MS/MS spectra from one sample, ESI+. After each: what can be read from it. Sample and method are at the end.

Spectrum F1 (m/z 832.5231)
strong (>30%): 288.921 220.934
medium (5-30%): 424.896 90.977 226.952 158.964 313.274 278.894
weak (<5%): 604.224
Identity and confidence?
Unknown. Retention time: 13.1 min.

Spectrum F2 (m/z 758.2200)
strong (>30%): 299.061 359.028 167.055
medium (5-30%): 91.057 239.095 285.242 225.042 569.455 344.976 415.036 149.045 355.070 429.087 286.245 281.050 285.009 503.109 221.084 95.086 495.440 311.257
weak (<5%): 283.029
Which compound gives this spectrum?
No confident match or formula. Retention time: 13.1 min.

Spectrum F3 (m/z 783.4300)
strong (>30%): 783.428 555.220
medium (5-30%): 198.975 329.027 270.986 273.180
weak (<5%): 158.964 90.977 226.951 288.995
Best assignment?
Unassigned. Retention time: 13.1 min.

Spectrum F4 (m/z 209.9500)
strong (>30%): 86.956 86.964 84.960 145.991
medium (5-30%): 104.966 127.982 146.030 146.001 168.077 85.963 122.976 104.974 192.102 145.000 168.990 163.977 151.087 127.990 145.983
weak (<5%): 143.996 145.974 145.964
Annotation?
Not annotated. Retention time: 13.2 min.

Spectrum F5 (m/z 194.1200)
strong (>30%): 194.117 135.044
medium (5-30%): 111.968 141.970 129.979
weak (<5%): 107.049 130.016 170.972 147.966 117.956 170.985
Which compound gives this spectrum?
Ion formula C11H16NO2+; adduct and structure open. Retention time: 13.2 min.
Assigned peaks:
m/z 107.049 C7H7O+
m/z 135.044 C8H7O2+
m/z 194.117 C11H16NO2+ (precursor)
